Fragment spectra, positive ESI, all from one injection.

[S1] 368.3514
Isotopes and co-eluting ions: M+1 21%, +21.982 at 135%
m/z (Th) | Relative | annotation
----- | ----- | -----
55.0546 | 1.000 | C4H7+
368.3546 | 0.743 | C23H46NO2+ precursor
60.0812 | 0.489 | C3H10N+
321.3936 | 0.423 | 
164.9435 | 0.345 | 
Annotation?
Ion formula C23H46NO2+; adduct and structure open. Estimated probability 0.97. tR 22 s. Collision energy 53.

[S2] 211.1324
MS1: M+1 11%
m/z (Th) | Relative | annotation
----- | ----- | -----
211.1332 | 1.000 | C12H19O3+ precursor
67.0545 | 0.144 | C5H7+
101.1118 | 0.102 | 
55.0545 | 0.096 | C4H7+
79.0547 | 0.088 | C6H7+
96.0485 | 0.084 | 
Best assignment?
Ion formula C12H19O3+; adduct and structure open. Estimated probability 0.98. tR 43 s. Collision energy 53.

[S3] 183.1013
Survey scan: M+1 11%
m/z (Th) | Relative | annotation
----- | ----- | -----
183.1019 | 1.000 | C10H15O3+ precursor
67.0547 | 0.198 | C5H7+
97.0291 | 0.104 | C5H5O2+ (loss of C5H10O)
113.0606 | 0.091 | C6H9O2+ (loss of C4H6O)
159.1757 | 0.091 | 
68.9976 | 0.081 | C3HO2+
57.0339 | 0.068 | C3H5O+
Identity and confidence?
Ion formula C10H15O3+; adduct and structure open. Estimated probability 0.96. tR 43 s. Collision energy 53.

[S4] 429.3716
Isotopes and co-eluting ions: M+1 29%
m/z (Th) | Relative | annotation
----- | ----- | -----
429.3739 | 1.000 | C29H49O2+ precursor
165.0915 | 0.472 | C10H13O2+
91.0545 | 0.460 | C7H7+
57.0704 | 0.281 | C4H9+
79.0544 | 0.247 | C6H7+
67.0545 | 0.218 | C5H7+
105.0702 | 0.207 | C8H9+
55.0547 | 0.173 | C4H7+
149.0966 | 0.144 | C10H13O+
107.0860 | 0.135 | C8H11+
Identity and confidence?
Ion formula C29H49O2+; adduct and structure open. Estimated probability 0.97. tR 50 s. Collision energy 53.
Possible structures for C29H48O2 [M+H]+ (probability): Cc1c(C)c2c(c(C)c1O)C=CC(C)(CCCC(C)CCCC(C)CCCC(C)C)O2, p=36%; CC(=CCC1=C(C)C(=O)C(C)=C(C)C1=O)CCCC(C)CCCC(C)CCCC(C)C, p=10%; not listed, p=54%

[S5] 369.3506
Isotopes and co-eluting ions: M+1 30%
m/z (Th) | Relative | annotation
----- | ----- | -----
67.0546 | 1.000 | C5H7+
81.0701 | 0.905 | C6H9+
91.0544 | 0.879 | C7H7+
105.0702 | 0.779 | C8H9+
79.0545 | 0.724 | C6H7+
55.0548 | 0.698 | C4H7+
95.0858 | 0.490 | C7H11+
93.0701 | 0.429 | C7H9+
69.0703 | 0.327 | C5H9+
119.0859 | 0.323 | C9H11+
What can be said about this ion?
Ion formula C27H45+; adduct and structure open. Estimated probability 0.98. tR 53 s. Collision energy 53.

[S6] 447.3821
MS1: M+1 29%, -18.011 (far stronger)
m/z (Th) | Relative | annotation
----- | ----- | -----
447.3844 | 1.000 | C29H51O3+ precursor
55.0547 | 0.804 | C4H7+
69.0702 | 0.484 | C5H9+
57.0704 | 0.338 | C4H9+
91.0545 | 0.252 | C7H7+
165.0914 | 0.188 | C10H13O2+
67.0546 | 0.166 | C5H7+
83.0858 | 0.157 | C6H11+
97.1015 | 0.127 | C7H13+
107.0860 | 0.123 | C8H11+
Identity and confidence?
Ion formula C29H51O3+; adduct and structure open. Class: Prenol lipids. Estimated probability 1.00. tR 53 s. Collision energy 53.

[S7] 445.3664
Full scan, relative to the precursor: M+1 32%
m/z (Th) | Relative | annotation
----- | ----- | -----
445.3689 | 1.000 | C29H49O3+ precursor
55.0548 | 0.883 | C4H7+
81.0701 | 0.546 | C6H9+
69.0702 | 0.460 | C5H9+
91.0542 | 0.441 | C7H7+
57.0703 | 0.350 | C4H9+
79.0544 | 0.342 | C6H7+
67.0546 | 0.336 | C5H7+
109.0652 | 0.252 | C7H9O+
139.0758 | 0.244 | C8H11O2+
Best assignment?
Ion formula C29H49O3+; adduct and structure open. Estimated probability 0.98. tR 53 s. Collision energy 53.

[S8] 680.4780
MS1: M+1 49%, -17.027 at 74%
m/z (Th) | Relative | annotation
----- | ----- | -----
663.4550 | 1.000 | C42H64O4P+ (loss of NH3)
327.0787 | 0.780 | C18H16O4P+
91.0545 | 0.635 | C7H7+
57.0703 | 0.628 | C4H9+
383.1417 | 0.591 | C22H24O4P+
95.0497 | 0.350 | C6H7O+
117.0702 | 0.275 | C9H9+
439.2095 | 0.264 | 
152.0628 | 0.216 | 
67.0545 | 0.214 | C5H7+
What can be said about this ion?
Ion formula C42H67NO4P+; adduct and structure open. Class: Organic phosphoric acids and derivatives. Estimated probability 0.92. tR 53 s. Collision energy 53.

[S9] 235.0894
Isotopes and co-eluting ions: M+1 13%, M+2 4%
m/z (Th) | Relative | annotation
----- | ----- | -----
235.0905 | 1.000 | C12H15N2OS+ precursor
55.0184 | 0.773 | C3H3O+
181.0798 | 0.694 | C9H13N2S+ (loss of C3H2O)
105.0702 | 0.318 | C8H9+
104.0167 | 0.310 | C3H6NOS+
164.0532 | 0.208 | C9H10NS+ (loss of C3H5NO)
107.0732 | 0.183 | C7H9N+•
122.0967 | 0.172 | C8H12N+
103.0545 | 0.149 | C8H7+
132.0811 | 0.138 | C9H10N+
Annotation?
Likely formula C12H14N2OS ([M+H]+, ion C12H15N2OS+). Class: Benzene and substituted derivatives. Estimated probability 0.94. tR 56 s. Collision energy 53.
Possible structures for C12H14N2OS [M+H]+ (probability): 2-(2,6-dimethylphenyl)imino-1,3-thiazinan-4-one, Cc1cccc(C)c1N=C1NC(=O)CCS1, p=49%; 2-(2,4-dimethylphenyl)imino-1,3-thiazinan-4-one, Cc1ccc(N=C2NC(=O)CCS2)c(C)c1, p=13%; not listed, p=38%

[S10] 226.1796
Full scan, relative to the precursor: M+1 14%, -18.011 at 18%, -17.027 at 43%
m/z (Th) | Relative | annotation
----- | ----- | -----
67.0546 | 1.000 | C5H7+
55.0548 | 0.932 | C4H7+
79.0544 | 0.795 | C6H7+
81.0701 | 0.790 | C6H9+
95.0858 | 0.459 | C7H11+
91.0544 | 0.424 | C7H7+
226.1802 | 0.393 | C13H24NO2+ precursor
127.0125 | 0.336 | 
93.0702 | 0.321 | C7H9+
173.1329 | 0.321 | C13H17+ (loss of 2 H2O + NH3)
Annotation?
Ion formula C13H24NO2+; adduct and structure open. Estimated probability 1.00. tR 57 s. Collision energy 53.

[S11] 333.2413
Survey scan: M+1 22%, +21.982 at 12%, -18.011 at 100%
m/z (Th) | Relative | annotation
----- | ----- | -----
91.0545 | 1.000 | C7H7+
105.0701 | 0.464 | C8H9+
79.0545 | 0.453 | C6H7+
67.0547 | 0.282 | C5H7+
95.0494 | 0.269 | C6H7O+
128.0630 | 0.233 | C10H8+•
117.0703 | 0.224 | C9H9+
55.0185 | 0.203 | C3H3O+
55.0547 | 0.200 | C4H7+
115.0546 | 0.183 | C9H7+
Identity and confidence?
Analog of Corticosterone (CC12CCC(=O)C=C1CCC1C2C(O)CC2(C)C(C(=O)CO)CCC12); mass difference -13.9793, +H2 -O. (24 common, 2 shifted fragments) Ion C21H33O3+, neutral C21H32O3. The link is tentative. tR 57 s. Collision energy 53.

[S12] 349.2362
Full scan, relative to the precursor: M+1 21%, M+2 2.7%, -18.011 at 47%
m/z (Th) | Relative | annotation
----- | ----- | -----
91.0546 | 1.000 | C7H7+
79.0545 | 0.877 | C6H7+
95.0495 | 0.733 | C6H7O+
55.0548 | 0.543 | C4H7+
67.0546 | 0.443 | C5H7+
55.0184 | 0.350 | C3H3O+
105.0704 | 0.338 | C8H9+
349.2378 | 0.314 | C21H33O4+ precursor
93.0703 | 0.312 | C7H9+
107.0493 | 0.307 | C7H7O+
What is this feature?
Likely formula C21H32O4 ([M+H]+, ion C21H33O4+). Estimated probability 0.73. tR 57 s. Collision energy 53.

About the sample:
Species: Rattus norvegicus
Instrument: Thermo Q Exactive Orbitrap
Health: control (group housed)
Material: serum
Time: 3 weeks treatment
Treatment: vehicle (saline)
Run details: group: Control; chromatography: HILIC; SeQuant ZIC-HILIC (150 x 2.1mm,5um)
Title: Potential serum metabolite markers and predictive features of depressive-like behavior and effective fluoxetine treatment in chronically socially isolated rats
